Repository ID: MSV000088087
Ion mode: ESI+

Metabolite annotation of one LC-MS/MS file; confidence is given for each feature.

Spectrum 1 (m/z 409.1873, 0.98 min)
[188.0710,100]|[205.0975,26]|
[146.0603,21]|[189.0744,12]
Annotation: Ion formula C22H25N4O4+; adduct and structure open. Likely class: Indoles and derivatives.
Ranked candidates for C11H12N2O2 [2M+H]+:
- Tryptophan, NC(Cc1c[nH]c2ccccc12)C(=O)O, p=30%
- none of these, p=70%
Fragment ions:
- 146.0603 C9H8NO+
- 188.0710 C11H10NO2+
- 205.0975 C11H13N2O2+

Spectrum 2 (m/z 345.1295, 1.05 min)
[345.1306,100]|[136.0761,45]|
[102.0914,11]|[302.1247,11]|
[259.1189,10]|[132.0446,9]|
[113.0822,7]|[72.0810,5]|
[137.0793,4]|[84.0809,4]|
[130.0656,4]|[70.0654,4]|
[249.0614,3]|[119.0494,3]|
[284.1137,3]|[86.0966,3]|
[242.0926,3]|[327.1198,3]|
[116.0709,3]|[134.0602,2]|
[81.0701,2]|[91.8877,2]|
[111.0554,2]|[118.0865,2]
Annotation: C14H21N2O8+ fits the precursor and fragments; [M+H]+ of C14H20N2O8. Structure not assigned.
Fragment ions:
- 70.0654 C4H8N+
- 72.0810 C4H10N+
- 81.0701 C6H9+
- 84.0809 C5H10N+
- 86.0966 C5H12N+
- 102.0914 C5H12NO+
- 111.0554 C5H7N2O+
- 116.0709 C5H10NO2+
- 118.0865 C5H12NO2+
- 119.0494 C8H7O+
- 130.0656 C9H8N+
- 132.0446 C8H6NO+
- 134.0602 C8H8NO+
- 136.0761 C8H10NO+
- 249.0614 C9H13O8+ loss of C5H8N2
- 259.1189 C12H19O6+ loss of C2H2N2O2
- 284.1137 C13H18NO6+ loss of CH3NO2
- 302.1247 C13H20NO7+ loss of HNCO
- 327.1198 C14H19N2O7+ loss of H2O
- 345.1306 C14H21N2O8+ (precursor)

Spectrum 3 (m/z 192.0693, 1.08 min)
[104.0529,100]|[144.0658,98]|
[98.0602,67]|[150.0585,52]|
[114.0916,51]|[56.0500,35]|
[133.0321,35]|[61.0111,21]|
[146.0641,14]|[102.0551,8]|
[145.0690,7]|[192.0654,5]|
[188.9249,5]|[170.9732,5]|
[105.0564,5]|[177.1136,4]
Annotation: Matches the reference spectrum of N-acetyl-dl-methionine. Formula C7H13NO3S, ion [M+H]+, structure CSCCC(N=C(C)O)C(=O)O. The spectrum does not separate it from CCCC(=O)NC(CS)C(=O)O.
Fragment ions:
- 56.0500 C3H6N+
- 61.0111 C2H5S+
- 98.0602 C5H8NO+ loss of C2H6O2S
- 102.0551 C4H8NO2+ loss of C3H6OS
- 104.0529 C4H10NS+ loss of C3H4O3
- 114.0916 C6H12NO+ loss of CH2O2S
- 133.0321 C5H9O2S+ loss of C2H5NO
- 144.0658 C6H10NO3+ loss of CH4S
- 146.0641 C6H12NOS+ loss of CH2O2
- 150.0585 C5H12NO2S+ loss of C2H2O

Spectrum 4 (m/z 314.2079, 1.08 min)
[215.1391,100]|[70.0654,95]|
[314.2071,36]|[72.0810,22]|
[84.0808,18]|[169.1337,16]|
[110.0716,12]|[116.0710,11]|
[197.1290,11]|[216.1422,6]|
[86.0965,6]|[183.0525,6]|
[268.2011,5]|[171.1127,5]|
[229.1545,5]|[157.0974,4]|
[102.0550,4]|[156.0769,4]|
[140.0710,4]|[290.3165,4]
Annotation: Likely formula C15H27N3O4 ([M+H]+, ion C15H28N3O4+).
Ranked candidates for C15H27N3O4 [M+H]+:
- Val-Pro-Val, CC(C)C(N)C(=O)N1CCCC1C(=O)NC(C(=O)O)C(C)C, p=22%
- Pro-Val-Val, CC(C)C(NC(=O)C(NC(=O)C1CCCN1)C(C)C)C(=O)O, p=8%
- Val-Val-Pro, CC(C)C(N)C(=O)NC(C(=O)N1CCCC1C(=O)O)C(C)C, p=6%
- none of these, p=64%
Fragment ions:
- 70.0654 C4H8N+
- 72.0810 C4H10N+
- 84.0808 C5H10N+
- 86.0965 C5H12N+
- 102.0550 C4H8NO2+
- 110.0716 C5H8N3+
- 116.0710 C5H10NO2+
- 140.0710 C7H10NO2+
- 156.0769 C6H10N3O2+
- 157.0974 C7H13N2O2+
- 169.1337 C9H17N2O+
- 171.1127 C8H15N2O2+
- 197.1290 C10H17N2O2+
- 215.1391 C10H19N2O3+ loss of C5H9NO
- 229.1545 C11H21N2O3+ loss of C4H7NO
- 314.2071 C15H28N3O4+ (precursor)

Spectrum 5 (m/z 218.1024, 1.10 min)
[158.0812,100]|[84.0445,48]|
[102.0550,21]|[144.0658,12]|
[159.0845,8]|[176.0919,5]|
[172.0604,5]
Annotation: Ion formula C9H16NO5+; adduct and structure open. Likely class: Carboxylic acids and derivatives.
Fragment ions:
- 84.0445 C4H6NO+
- 102.0550 C4H8NO2+
- 144.0658 C6H10NO3+ loss of C3H6O2
- 158.0812 C7H12NO3+ loss of C2H4O2
- 172.0604 C7H10NO4+ loss of C2H6O
- 176.0919 C7H14NO4+ loss of C2H2O

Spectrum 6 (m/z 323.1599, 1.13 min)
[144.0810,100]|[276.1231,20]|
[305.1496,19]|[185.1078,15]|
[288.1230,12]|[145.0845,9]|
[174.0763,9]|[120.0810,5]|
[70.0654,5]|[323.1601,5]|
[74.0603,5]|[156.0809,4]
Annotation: Likely formula C16H22N2O5 ([M+H]+, ion C16H23N2O5+).
Fragment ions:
- 70.0654 C4H8N+
- 74.0603 C3H8NO+
- 120.0810 C8H10N+
- 144.0810 C10H10N+
- 156.0809 C11H10N+
- 174.0763 C7H12NO4+
- 185.1078 C12H13N2+
- 276.1231 C15H18NO4+ loss of CH5NO
- 288.1230 C16H18NO4+ loss of H2O + NH3
- 305.1496 C16H21N2O4+ loss of H2O
- 323.1601 C16H23N2O5+ (precursor)

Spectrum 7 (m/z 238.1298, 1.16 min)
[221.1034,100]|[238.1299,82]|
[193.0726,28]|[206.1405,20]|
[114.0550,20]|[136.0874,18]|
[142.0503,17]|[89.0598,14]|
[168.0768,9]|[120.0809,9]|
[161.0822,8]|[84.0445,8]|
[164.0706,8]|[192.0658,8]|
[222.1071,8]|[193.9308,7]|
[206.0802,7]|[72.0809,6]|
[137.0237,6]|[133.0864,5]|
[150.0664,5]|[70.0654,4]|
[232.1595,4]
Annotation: The ion is best explained as C10H16N5O2+.
Fragment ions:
- 70.0654 C4H8N+
- 72.0809 C4H10N+
- 84.0445 C4H6NO+
- 114.0550 C5H8NO2+
- 120.0809 C8H10N+
- 136.0874 C7H10N3+
- 150.0664 C7H8N3O+ loss of C3H8N2O
- 161.0822 C8H9N4+ loss of C2H7NO2
- 168.0768 C7H10N3O2+ loss of C3H6N2
- 193.0726 C8H9N4O2+ loss of C2H7N
- 221.1034 C10H13N4O2+ loss of NH3
- 238.1299 C10H16N5O2+ (precursor)

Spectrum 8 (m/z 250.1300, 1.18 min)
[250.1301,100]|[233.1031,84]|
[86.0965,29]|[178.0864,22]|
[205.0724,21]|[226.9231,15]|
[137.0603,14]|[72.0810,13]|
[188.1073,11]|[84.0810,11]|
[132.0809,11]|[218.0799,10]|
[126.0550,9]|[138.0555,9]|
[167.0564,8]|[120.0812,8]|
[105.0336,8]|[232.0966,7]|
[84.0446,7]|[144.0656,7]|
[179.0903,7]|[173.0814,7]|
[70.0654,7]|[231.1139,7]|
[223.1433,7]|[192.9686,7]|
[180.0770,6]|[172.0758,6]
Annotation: Ion formula probably C11H16N5O2+.
Fragment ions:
- 70.0654 C4H8N+
- 72.0810 C4H10N+
- 84.0446 C4H6NO+
- 84.0810 C5H10N+
- 86.0965 C5H12N+
- 105.0336 C7H5O+
- 120.0812 C8H10N+
- 126.0550 C6H8NO2+
- 132.0809 C9H10N+
- 137.0603 C8H9O2+
- 138.0555 C7H8NO2+
- 167.0564 C6H7N4O2+ loss of C5H9N
- 180.0770 C8H10N3O2+ loss of C3H6N2
- 205.0724 C9H9N4O2+ loss of C2H7N
- 218.0799 C10H10N4O2+•
- 233.1031 C11H13N4O2+ loss of NH3
- 250.1301 C11H16N5O2+ (precursor)

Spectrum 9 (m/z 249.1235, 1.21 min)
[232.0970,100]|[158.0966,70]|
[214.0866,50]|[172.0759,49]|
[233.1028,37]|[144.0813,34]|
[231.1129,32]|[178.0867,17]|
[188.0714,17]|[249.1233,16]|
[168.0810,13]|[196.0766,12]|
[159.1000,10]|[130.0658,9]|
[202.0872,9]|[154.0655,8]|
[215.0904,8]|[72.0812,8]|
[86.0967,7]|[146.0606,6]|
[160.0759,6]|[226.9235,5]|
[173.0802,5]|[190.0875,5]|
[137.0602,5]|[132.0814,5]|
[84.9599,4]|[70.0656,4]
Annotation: Likely formula C13H16N2O3 ([M+H]+, ion C13H17N2O3+).
Ranked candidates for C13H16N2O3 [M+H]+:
- 2-amino-3-[2-(2-hydroxyethyl)-1H-indol-3-yl]propanoic acid, NC(Cc1c(CCO)[nH]c2ccccc12)C(=O)O, p=19%
- NC(CC12OCCC1Nc1ccccc12)C(=O)O, p=3%
- NC(CC12CCOC1Nc1ccccc12)C(=O)O, p=3%
- none of these, p=75%
Fragment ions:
- 70.0656 C4H8N+
- 72.0812 C4H10N+
- 86.0967 C5H12N+
- 130.0658 C9H8N+
- 132.0814 C9H10N+
- 137.0602 C8H9O2+
- 144.0813 C10H10N+
- 146.0606 C9H8NO+
- 154.0655 C11H8N+ loss of C2H9NO3
- 158.0966 C11H12N+ loss of C2H5NO3
- 160.0759 C10H10NO+ loss of C3H7NO2
- 168.0810 C12H10N+ loss of CH7NO3
- 172.0759 C11H10NO+ loss of C2H7NO2
- 178.0867 C10H12NO2+ loss of C3H5NO
- 188.0714 C11H10NO2+ loss of C2H7NO
- 190.0875 C11H12NO2+ loss of C2H5NO
- 196.0766 C13H10NO+ loss of 2 H2O + NH3
- 202.0872 C12H12NO2+ loss of CH5NO
- 214.0866 C13H12NO2+ loss of H2O + NH3
- 231.1129 C13H15N2O2+ loss of H2O
- 232.0970 C13H14NO3+ loss of NH3
- 249.1233 C13H17N2O3+ (precursor)

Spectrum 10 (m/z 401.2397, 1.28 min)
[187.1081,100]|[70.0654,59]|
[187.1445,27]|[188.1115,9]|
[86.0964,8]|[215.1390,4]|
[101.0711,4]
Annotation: Likely formula C18H32N4O6 ([M+H]+, ion C18H33N4O6+).
Ranked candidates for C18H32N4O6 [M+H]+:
- CCC(C)C(NC(=O)C(N)C(C)O)C(=O)N1CCCC1C(=O)NC(C)C(=O)O (in silico), p=8%
- CC(C)CC(NC(=O)C(N)C(C)O)C(=O)N1CCCC1C(=O)NC(C)C(=O)O (in silico), p=6%
- none of these, p=86%
Fragment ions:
- 70.0654 C4H8N+
- 86.0964 C5H12N+
- 101.0711 C4H9N2O+
- 187.1081 C8H15N2O3+
- 187.1445 C9H19N2O2+
- 215.1390 C10H19N2O3+

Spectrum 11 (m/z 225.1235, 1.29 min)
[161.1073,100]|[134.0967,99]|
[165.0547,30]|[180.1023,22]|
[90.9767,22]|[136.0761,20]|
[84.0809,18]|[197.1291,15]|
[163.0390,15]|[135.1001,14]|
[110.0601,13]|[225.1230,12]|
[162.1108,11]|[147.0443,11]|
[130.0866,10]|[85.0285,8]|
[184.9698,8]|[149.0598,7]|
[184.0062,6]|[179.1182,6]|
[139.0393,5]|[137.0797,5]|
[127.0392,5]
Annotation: Likely formula C11H16N2O3 ([M+H]+, ion C11H17N2O3+).
Ranked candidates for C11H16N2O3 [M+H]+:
- 2-amino-6-(2-formylpyrrol-1-yl)hexanoic acid, NC(CCCCn1cccc1C=O)C(=O)O, p=30%
- O=CNC(CCCCn1cccc1)C(=O)O (in silico), p=4%
- none of these, p=66%
Fragment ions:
- 84.0809 C5H10N+
- 85.0285 C4H5O2+
- 110.0601 C6H8NO+
- 127.0392 C6H7O3+ loss of C5H10N2
- 130.0866 C6H12NO2+ loss of C5H5NO
- 134.0967 C9H12N+ loss of C2H5NO3
- 136.0761 C8H10NO+ loss of C3H7NO2
- 139.0393 C7H7O3+ loss of C4H10N2
- 147.0443 C9H7O2+ loss of C2H10N2O
- 149.0598 C9H9O2+ loss of C2H8N2O
- 161.1073 C10H13N2+ loss of CH2O2 + H2O
- 165.0547 C9H9O3+ loss of C2H8N2
- 179.1182 C10H15N2O+ loss of CH2O2
- 180.1023 C10H14NO2+ loss of CH3NO
- 197.1291 C10H17N2O2+ loss of CO
- 225.1230 C11H17N2O3+ (precursor)

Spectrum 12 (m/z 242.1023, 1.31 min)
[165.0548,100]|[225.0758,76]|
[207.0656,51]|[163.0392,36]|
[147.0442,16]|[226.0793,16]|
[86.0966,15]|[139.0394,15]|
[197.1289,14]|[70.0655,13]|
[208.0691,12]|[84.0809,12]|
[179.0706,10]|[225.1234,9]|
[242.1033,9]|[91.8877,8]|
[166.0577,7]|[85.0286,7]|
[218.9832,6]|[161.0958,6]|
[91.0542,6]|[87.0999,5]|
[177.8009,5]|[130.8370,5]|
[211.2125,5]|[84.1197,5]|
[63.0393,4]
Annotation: Ion formula C11H16NO5+; adduct and structure open.
Fragment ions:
- 85.0286 C4H5O2+
- 91.0542 C7H7+
- 139.0394 C7H7O3+
- 147.0442 C9H7O2+ loss of C2H9NO3
- 163.0392 C9H7O3+ loss of C2H9NO2
- 165.0548 C9H9O3+ loss of C2H7NO2
- 179.0706 C10H11O3+ loss of CH5NO2
- 207.0656 C11H11O4+ loss of H2O + NH3
- 225.0758 C11H13O5+ loss of NH3
- 242.1033 C11H16NO5+ (precursor)

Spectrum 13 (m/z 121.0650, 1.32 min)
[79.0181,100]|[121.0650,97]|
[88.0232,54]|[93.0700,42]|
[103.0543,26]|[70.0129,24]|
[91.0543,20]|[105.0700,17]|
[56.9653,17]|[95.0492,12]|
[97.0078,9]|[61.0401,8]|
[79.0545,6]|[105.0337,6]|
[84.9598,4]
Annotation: Ion formula C8H9O+; adduct and structure open. Possibly formed in the source.
Fragment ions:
- 79.0181 C5H3O+ loss of C3H6
- 79.0545 C6H7+ loss of C2H2O
- 91.0543 C7H7+ loss of CH2O
- 93.0700 C7H9+ loss of CO
- 95.0492 C6H7O+ loss of C2H2
- 103.0543 C8H7+ loss of H2O
- 105.0337 C7H5O+ loss of CH4
- 121.0650 C8H9O+ (precursor)

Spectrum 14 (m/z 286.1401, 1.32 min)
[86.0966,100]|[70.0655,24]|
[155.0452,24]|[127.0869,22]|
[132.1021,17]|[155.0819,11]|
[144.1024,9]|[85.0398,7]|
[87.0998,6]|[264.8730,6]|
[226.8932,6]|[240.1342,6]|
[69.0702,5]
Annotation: Likely formula C12H19N3O5 ([M+H]+, ion C12H20N3O5+). Likely class: Carboxylic acids and derivatives.
Ranked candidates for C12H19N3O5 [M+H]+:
- CC(C)CC(NC(=O)CCC1NC(=O)NC1=O)C(=O)O, p=25%
- none of these, p=75%
Fragment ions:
- 69.0702 C5H9+
- 70.0655 C4H8N+
- 85.0398 C3H5N2O+
- 86.0966 C5H12N+
- 127.0869 C6H11N2O+
- 132.1021 C6H14NO2+
- 144.1024 C7H14NO2+
- 155.0452 C6H7N2O3+
- 155.0819 C7H11N2O2+
- 240.1342 C11H18N3O3+ loss of CH2O2

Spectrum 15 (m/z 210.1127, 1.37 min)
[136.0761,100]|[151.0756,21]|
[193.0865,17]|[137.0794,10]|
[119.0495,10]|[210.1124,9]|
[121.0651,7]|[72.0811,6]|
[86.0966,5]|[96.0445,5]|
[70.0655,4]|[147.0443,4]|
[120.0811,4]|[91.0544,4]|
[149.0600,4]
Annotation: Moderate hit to Tyrosine ethyl ester, CCOC(=O)C(N)Cc1ccc(O)cc1; C11H15NO3 as [M+H]+. The formula is firmer than the structure.
Fragment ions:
- 91.0544 C7H7+
- 119.0495 C8H7O+ loss of C3H9NO2
- 121.0651 C8H9O+ loss of C3H7NO2
- 136.0761 C8H10NO+ loss of C3H6O2
- 147.0443 C9H7O2+ loss of C2H9NO
- 151.0756 C9H11O2+ loss of C2H5NO
- 193.0865 C11H13O3+ loss of NH3
- 210.1124 C11H16NO3+ (precursor)

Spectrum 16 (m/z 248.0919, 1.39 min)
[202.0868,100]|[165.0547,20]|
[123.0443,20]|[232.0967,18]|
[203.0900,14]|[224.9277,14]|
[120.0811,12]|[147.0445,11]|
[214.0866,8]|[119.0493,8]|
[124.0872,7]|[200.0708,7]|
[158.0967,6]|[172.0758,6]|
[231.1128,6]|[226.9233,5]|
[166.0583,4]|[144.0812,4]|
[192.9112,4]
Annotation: Likely formula C13H13NO4 ([M+H]+, ion C13H14NO4+).
Ranked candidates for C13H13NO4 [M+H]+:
- 2-(but-2-ynoylamino)-3-(4-hydroxyphenyl)propanoic acid, CC#CC(=O)NC(Cc1ccc(O)cc1)C(=O)O, p=38%
- none of these, p=62%
Fragment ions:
- 119.0493 C8H7O+
- 120.0811 C8H10N+
- 123.0443 C7H7O2+
- 144.0812 C10H10N+
- 147.0445 C9H7O2+
- 158.0967 C11H12N+ loss of C2H2O4
- 165.0547 C9H9O3+ loss of C4H5NO
- 172.0758 C11H10NO+ loss of C2H4O3
- 200.0708 C12H10NO2+ loss of CH4O2
- 202.0868 C12H12NO2+ loss of CH2O2

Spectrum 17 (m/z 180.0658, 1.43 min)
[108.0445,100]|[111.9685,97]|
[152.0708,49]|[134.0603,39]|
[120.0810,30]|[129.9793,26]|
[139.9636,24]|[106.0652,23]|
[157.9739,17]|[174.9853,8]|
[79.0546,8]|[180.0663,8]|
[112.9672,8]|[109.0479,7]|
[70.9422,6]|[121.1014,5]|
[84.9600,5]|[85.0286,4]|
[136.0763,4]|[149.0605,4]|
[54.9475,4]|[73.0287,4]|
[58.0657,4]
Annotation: Ion formula C9H10NO3+; adduct and structure open.
Ranked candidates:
- 2-[2-formyl-5-(hydroxymethyl)pyrrol-1-yl]propanoic acid, CC(C(=O)O)n1c(C=O)ccc1CO as [M+H-H2O]+ (in silico), p=9%
- CC1C(=O)OCc2ccc(C=O)n21 as [M+H]+, p=8%
- none of these, p=83%
Fragment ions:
- 73.0287 C3H5O2+
- 79.0546 C6H7+
- 85.0286 C4H5O2+ loss of C5H5NO
- 106.0652 C7H8N+ loss of C2H2O3
- 108.0445 C6H6NO+ loss of C3H4O2
- 134.0603 C8H8NO+ loss of CH2O2
- 136.0763 C8H10NO+ loss of CO2
- 152.0708 C8H10NO2+ loss of CO
- 180.0663 C9H10NO3+ (precursor)

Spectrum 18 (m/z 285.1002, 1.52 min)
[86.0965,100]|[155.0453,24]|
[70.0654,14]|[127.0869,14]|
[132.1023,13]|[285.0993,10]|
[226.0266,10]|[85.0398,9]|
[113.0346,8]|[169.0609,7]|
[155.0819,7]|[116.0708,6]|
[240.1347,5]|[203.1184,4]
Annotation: Ion formula C14H18KN2O2+; adduct and structure open. This ion alone may not settle the call.
Fragment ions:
- 70.0654 C4H8N+
- 85.0398 C3H5N2O+
- 86.0965 C5H12N+
- 113.0346 C4H5N2O2+
- 116.0708 C5H10NO2+
- 127.0869 C6H11N2O+
- 132.1023 C6H14NO2+
- 155.0819 C7H11N2O2+
- 203.1184 C12H15N2O+ loss of C2H3KO
- 226.0266 C11H9KNO2+ loss of C3H9N
- 285.0993 C14H18KN2O2+ (precursor)

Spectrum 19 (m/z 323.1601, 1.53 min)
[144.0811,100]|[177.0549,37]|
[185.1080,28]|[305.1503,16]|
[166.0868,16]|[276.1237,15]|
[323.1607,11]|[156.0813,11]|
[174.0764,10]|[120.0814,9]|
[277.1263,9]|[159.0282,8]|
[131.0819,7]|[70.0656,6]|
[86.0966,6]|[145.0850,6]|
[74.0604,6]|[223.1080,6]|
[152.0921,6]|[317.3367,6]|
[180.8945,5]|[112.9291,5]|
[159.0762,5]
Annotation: Likely formula C16H22N2O5 ([M+H]+, ion C16H23N2O5+).
Fragment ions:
- 70.0656 C4H8N+
- 74.0604 C3H8NO+
- 86.0966 C5H12N+
- 120.0814 C8H10N+
- 131.0819 C5H11N2O2+
- 144.0811 C10H10N+
- 152.0921 C5H14NO4+
- 156.0813 C11H10N+
- 159.0282 C6H7O5+
- 159.0762 C6H11N2O3+
- 166.0868 C9H12NO2+
- 174.0764 C7H12NO4+
- 177.0549 C10H9O3+
- 185.1080 C12H13N2+
- 223.1080 C11H15N2O3+
- 276.1237 C15H18NO4+ loss of CH5NO
- 305.1503 C16H21N2O4+ loss of H2O
- 323.1607 C16H23N2O5+ (precursor)

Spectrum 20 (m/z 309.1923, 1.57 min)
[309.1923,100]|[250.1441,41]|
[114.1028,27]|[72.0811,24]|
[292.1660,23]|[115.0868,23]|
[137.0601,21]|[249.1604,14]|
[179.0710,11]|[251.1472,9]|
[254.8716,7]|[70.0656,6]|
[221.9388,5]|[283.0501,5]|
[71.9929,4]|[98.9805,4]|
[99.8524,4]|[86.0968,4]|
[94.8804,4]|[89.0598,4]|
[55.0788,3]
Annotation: Likely formula C15H24N4O3 ([M+H]+, ion C15H25N4O3+).
Ranked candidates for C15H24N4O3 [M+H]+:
- COc1cc(CCC(=O)NCCCCNC(=N)N)ccc1O (in silico), p=13%
- COc1ccc(CCC(=O)NCCCCNC(=N)N)cc1O (in silico), p=7%
- none of these, p=80%
Fragment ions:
- 70.0656 C4H8N+
- 72.0811 C4H10N+
- 86.0968 C5H12N+
- 114.1028 C5H12N3+
- 115.0868 C5H11N2O+
- 137.0601 C8H9O2+
- 179.0710 C10H11O3+
- 249.1604 C14H21N2O2+ loss of CH4N2O
- 250.1441 C14H20NO3+ loss of CH5N3
- 292.1660 C15H22N3O3+ loss of NH3
- 309.1923 C15H25N4O3+ (precursor)
